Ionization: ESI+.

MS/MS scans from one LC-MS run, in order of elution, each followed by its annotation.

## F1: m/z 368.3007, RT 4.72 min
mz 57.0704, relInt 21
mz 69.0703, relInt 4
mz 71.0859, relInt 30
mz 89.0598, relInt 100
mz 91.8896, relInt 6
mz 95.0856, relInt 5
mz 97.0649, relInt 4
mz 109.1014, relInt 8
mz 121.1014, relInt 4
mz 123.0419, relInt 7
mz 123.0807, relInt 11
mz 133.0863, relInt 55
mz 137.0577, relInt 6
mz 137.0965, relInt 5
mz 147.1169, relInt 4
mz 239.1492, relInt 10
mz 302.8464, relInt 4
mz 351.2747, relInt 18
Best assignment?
Likely formula C18H38O6 ([M+NH4]+, ion C18H42NO6+). Likely class: Organooxygen compounds. (p = 0.95).
Assigned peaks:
  57.0704 = C4H9+
  69.0703 = C5H9+
  71.0859 = C5H11+
  89.0598 = C4H9O2+
  95.0856 = C7H11+
  97.0649 = C6H9O+
  109.1014 = C8H13+
  121.1014 = C9H13+
  123.0807 = C8H11O+
  133.0863 = C6H13O3+
  137.0965 = C9H13O+
  147.1169 = C11H15+
  239.1492 = C10H23O6+
  351.2747 = C18H39O6+ (NH3 lost)
Possible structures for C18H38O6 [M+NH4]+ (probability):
  3,6,9,12,15-Pentaoxatricosan-1-ol, CCCCCCCCOCCOCCOCCOCCOCCO (0.29)
  CCC(C)CCCCOCCOCCOCCOCCOCCO (0.11)
  none of these (0.60)

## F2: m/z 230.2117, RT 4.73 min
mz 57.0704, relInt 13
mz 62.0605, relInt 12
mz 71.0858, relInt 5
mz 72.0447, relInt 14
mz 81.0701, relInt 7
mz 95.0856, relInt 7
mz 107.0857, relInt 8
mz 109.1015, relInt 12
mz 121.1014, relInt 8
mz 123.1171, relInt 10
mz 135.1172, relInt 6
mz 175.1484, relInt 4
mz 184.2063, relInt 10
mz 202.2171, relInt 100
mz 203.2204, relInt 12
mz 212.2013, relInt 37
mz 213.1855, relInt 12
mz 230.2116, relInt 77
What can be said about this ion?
Likely formula C13H27NO2 ([M+H]+, ion C13H28NO2+). (p = 0.92).
Assigned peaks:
  57.0704 = C4H9+
  62.0605 = C2H8NO+
  71.0858 = C5H11+
  72.0447 = C3H6NO+
  81.0701 = C6H9+
  95.0856 = C7H11+
  107.0857 = C8H11+
  109.1015 = C8H13+
  121.1014 = C9H13+
  123.1171 = C9H15+
  135.1172 = C10H15+ (C3H13NO2 lost)
  184.2063 = C12H26N+ (CH2O2 lost)
  202.2171 = C12H28NO+ (CO lost)
  212.2013 = C13H26NO+ (H2O lost)
  213.1855 = C13H25O2+ (NH3 lost)
  230.2116 = C13H28NO2+ (precursor)
Possible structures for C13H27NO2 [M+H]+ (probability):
  CCCCCCCCCCN(C=O)CCO (in silico) (0.13)
  N-(2-hydroxyethyl)undecanamide, CCCCCCCCCCC(=O)NCCO (0.03)
  none of these (0.84)

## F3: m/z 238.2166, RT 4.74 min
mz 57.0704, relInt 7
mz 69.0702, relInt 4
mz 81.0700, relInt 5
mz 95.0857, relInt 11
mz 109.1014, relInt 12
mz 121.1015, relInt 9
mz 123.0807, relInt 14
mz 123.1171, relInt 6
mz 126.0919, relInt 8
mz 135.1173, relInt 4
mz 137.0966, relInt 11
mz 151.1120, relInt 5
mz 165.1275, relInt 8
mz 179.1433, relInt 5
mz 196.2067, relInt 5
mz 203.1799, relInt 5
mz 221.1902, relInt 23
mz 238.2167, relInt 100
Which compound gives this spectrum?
Ion formula C15H28NO+; adduct and structure open. (p = 0.98).
Assigned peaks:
  57.0704 = C4H9+
  69.0702 = C5H9+
  81.0700 = C6H9+
  95.0857 = C7H11+
  109.1014 = C8H13+
  121.1015 = C9H13+
  123.0807 = C8H11O+
  123.1171 = C9H15+
  126.0919 = C7H12NO+
  135.1173 = C10H15+
  137.0966 = C9H13O+
  151.1120 = C10H15O+ (C5H13N lost)
  165.1275 = C11H17O+ (C4H11N lost)
  179.1433 = C12H19O+ (C3H9N lost)
  196.2067 = C13H26N+ (C2H2O lost)
  203.1799 = C15H23+ (H2O + NH3 lost)
  221.1902 = C15H25O+ (NH3 lost)
  238.2167 = C15H28NO+ (precursor)

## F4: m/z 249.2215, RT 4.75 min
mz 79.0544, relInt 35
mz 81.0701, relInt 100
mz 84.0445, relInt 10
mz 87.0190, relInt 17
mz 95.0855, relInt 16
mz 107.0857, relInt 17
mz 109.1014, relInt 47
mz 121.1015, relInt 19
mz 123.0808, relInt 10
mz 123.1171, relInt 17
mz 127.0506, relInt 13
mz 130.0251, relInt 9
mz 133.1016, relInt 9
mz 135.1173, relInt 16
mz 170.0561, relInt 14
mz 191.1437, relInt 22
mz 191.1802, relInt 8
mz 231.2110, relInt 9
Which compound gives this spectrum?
Ion formula C17H29O+; adduct and structure open. (p = 1.00).
Assigned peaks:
  79.0544 = C6H7+
  81.0701 = C6H9+
  95.0855 = C7H11+
  107.0857 = C8H11+
  109.1014 = C8H13+
  121.1015 = C9H13+
  123.0808 = C8H11O+
  123.1171 = C9H15+
  133.1016 = C10H13+
  135.1173 = C10H15+
  191.1437 = C13H19O+ (C4H10 lost)
  191.1802 = C14H23+ (C3H6O lost)
  231.2110 = C17H27+ (H2O lost)

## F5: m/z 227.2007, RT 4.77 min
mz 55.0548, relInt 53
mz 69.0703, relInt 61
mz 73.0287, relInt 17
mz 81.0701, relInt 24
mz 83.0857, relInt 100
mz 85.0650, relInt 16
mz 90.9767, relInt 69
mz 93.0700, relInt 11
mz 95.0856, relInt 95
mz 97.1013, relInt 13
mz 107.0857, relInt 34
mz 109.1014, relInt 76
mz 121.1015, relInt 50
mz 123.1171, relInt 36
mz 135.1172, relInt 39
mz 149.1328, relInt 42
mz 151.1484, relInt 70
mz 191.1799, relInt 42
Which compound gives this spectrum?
Ion formula C14H27O2+; adduct and structure open. (p = 1.00).
Assigned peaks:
  55.0548 = C4H7+
  69.0703 = C5H9+
  73.0287 = C3H5O2+
  81.0701 = C6H9+
  83.0857 = C6H11+
  85.0650 = C5H9O+
  93.0700 = C7H9+
  95.0856 = C7H11+
  97.1013 = C7H13+
  107.0857 = C8H11+
  109.1014 = C8H13+
  121.1015 = C9H13+
  123.1171 = C9H15+
  149.1328 = C11H17+ (C3H10O2 lost)
  151.1484 = C11H19+ (C3H8O2 lost)
  191.1799 = C14H23+ (2 H2O lost)

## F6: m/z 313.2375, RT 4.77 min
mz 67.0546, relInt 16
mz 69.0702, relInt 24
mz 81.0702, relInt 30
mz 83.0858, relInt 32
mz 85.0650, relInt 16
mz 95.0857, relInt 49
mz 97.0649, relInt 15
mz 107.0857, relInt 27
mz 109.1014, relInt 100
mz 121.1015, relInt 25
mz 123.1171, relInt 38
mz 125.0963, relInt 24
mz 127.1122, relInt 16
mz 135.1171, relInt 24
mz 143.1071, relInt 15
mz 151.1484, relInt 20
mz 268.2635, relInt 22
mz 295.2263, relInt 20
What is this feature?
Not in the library, but it fragments like FA 16:1 offset by +58.0055 = +C2H2O2. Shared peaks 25, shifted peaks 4. Likely C18H32O4, observed as [M+H]+. The link is tentative.
Assigned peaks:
  67.0546 = C5H7+
  69.0702 = C5H9+
  81.0702 = C6H9+
  83.0858 = C6H11+
  85.0650 = C5H9O+
  95.0857 = C7H11+
  97.0649 = C6H9O+
  107.0857 = C8H11+
  109.1014 = C8H13+
  121.1015 = C9H13+
  123.1171 = C9H15+
  125.0963 = C8H13O+
  127.1122 = C8H15O+
  135.1171 = C10H15+
  143.1071 = C8H15O2+
  151.1484 = C11H19+

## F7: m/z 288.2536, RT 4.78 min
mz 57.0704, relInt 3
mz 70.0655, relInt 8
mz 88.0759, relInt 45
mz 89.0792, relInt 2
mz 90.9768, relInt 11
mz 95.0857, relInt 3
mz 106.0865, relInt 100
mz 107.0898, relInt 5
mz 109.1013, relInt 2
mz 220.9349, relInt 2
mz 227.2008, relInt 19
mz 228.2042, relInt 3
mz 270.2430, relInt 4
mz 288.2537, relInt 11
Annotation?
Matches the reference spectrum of Lauryl diethanolamide. Formula C16H33NO3, ion [M+H]+, structure N(CCO)(CCO)C(=O)CCCCCCCCCCC. The spectrum does not place double bonds or branches. Class: Lipids and lipid-like molecules > Fatty Acyls.
Assigned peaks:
  57.0704 = C4H9+
  70.0655 = C4H8N+
  88.0759 = C4H10NO+
  95.0857 = C7H11+
  106.0865 = C4H12NO2+
  109.1013 = C8H13+
  227.2008 = C14H27O2+ (C2H7NO lost)
  270.2430 = C16H32NO2+ (H2O lost)
  288.2537 = C16H34NO3+ (precursor)

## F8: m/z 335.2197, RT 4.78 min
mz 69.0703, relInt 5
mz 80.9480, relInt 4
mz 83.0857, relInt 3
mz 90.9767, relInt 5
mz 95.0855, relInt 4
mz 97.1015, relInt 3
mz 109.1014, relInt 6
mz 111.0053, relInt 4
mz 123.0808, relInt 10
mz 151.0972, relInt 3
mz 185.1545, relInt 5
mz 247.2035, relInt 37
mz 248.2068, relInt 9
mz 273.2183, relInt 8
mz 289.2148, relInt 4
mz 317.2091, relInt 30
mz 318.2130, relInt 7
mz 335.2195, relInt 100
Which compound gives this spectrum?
Likely formula C18H32O4 ([M+Na]+, ion C18H32NaO4+). (p = 0.91).
Assigned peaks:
  69.0703 = C5H9+
  83.0857 = C6H11+
  95.0855 = C7H11+
  97.1015 = C7H13+
  109.1014 = C8H13+
  111.0053 = C3H4NaO3+
  123.0808 = C8H11O+
  151.0972 = C6H15O4+
  185.1545 = C11H21O2+
  247.2035 = C15H28NaO+ (C3H4O3 lost)
  289.2148 = C17H30NaO2+ (CH2O2 lost)
  317.2091 = C18H30NaO3+ (H2O lost)
  335.2195 = C18H32NaO4+ (precursor)

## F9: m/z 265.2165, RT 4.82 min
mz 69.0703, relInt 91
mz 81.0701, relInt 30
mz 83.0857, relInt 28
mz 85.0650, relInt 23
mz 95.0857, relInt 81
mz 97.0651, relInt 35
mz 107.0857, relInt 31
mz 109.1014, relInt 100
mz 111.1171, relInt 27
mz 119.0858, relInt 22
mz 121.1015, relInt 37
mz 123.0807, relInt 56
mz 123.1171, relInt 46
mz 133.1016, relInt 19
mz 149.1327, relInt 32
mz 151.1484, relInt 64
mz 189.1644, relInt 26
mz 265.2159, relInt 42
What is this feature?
Ion formula C17H29O2+; adduct and structure open. (p = 1.00).
Assigned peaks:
  69.0703 = C5H9+
  81.0701 = C6H9+
  83.0857 = C6H11+
  85.0650 = C5H9O+
  95.0857 = C7H11+
  97.0651 = C6H9O+
  107.0857 = C8H11+
  109.1014 = C8H13+
  111.1171 = C8H15+
  119.0858 = C9H11+
  121.1015 = C9H13+
  123.0807 = C8H11O+
  123.1171 = C9H15+
  133.1016 = C10H13+
  149.1327 = C11H17+
  151.1484 = C11H19+
  189.1644 = C14H21+ (C3H8O2 lost)
  265.2159 = C17H29O2+ (precursor)

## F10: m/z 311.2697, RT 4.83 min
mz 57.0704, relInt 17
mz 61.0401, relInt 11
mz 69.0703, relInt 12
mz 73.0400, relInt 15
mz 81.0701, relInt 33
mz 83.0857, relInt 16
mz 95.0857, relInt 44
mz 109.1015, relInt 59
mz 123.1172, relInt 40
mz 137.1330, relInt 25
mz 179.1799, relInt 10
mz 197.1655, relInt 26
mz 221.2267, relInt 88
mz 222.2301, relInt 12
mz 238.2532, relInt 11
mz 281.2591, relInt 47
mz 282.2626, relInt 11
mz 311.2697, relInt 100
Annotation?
Ion formula C18H35N2O2+; adduct and structure open. (p = 0.96).
Assigned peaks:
  57.0704 = C4H9+
  69.0703 = C5H9+
  73.0400 = C2H5N2O+
  81.0701 = C6H9+
  83.0857 = C6H11+
  95.0857 = C7H11+
  109.1015 = C8H13+
  123.1172 = C9H15+
  137.1330 = C10H17+
  179.1799 = C13H23+
  197.1655 = C11H21N2O+
  221.2267 = C16H29+ (C2H6N2O2 lost)
  238.2532 = C16H32N+ (C2H3NO2 lost)
  281.2591 = C17H33N2O+ (CH2O lost)
  311.2697 = C18H35N2O2+ (precursor)

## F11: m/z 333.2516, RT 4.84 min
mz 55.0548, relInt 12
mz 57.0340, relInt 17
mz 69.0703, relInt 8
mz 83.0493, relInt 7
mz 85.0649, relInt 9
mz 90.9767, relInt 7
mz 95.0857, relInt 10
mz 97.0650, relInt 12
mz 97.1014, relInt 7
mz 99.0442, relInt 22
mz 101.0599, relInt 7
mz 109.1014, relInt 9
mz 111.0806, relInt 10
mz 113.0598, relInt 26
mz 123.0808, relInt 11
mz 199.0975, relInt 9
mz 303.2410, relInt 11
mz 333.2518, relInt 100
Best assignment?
Ion formula C18H34N2NaO2+; adduct and structure open. This ion alone may not settle the call. (p = 0.94).
Assigned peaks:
  55.0548 = C4H7+
  57.0340 = C3H5O+
  69.0703 = C5H9+
  83.0493 = C5H7O+
  85.0649 = C5H9O+
  95.0857 = C7H11+
  97.0650 = C6H9O+
  97.1014 = C7H13+
  99.0442 = C5H7O2+
  101.0599 = C5H9O2+
  109.1014 = C8H13+
  111.0806 = C7H11O+
  113.0598 = C6H9O2+
  123.0808 = C8H11O+
  303.2410 = C17H32N2NaO+ (CH2O lost)
  333.2518 = C18H34N2NaO2+ (precursor)

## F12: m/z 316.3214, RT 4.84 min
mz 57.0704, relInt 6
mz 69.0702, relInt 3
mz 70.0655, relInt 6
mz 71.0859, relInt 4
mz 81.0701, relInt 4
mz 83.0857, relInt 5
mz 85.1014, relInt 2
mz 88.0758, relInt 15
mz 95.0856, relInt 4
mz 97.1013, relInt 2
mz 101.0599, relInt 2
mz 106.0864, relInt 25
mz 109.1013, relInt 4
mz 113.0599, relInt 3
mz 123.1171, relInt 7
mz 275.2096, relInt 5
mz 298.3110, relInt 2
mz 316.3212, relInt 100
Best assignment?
Ion formula C19H42NO2+; adduct and structure open. (p = 1.00).
Assigned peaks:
  57.0704 = C4H9+
  69.0702 = C5H9+
  71.0859 = C5H11+
  81.0701 = C6H9+
  83.0857 = C6H11+
  85.1014 = C6H13+
  95.0856 = C7H11+
  97.1013 = C7H13+
  101.0599 = C5H9O2+
  109.1013 = C8H13+
  123.1171 = C9H15+
  298.3110 = C19H40NO+ (H2O lost)
  316.3212 = C19H42NO2+ (precursor)
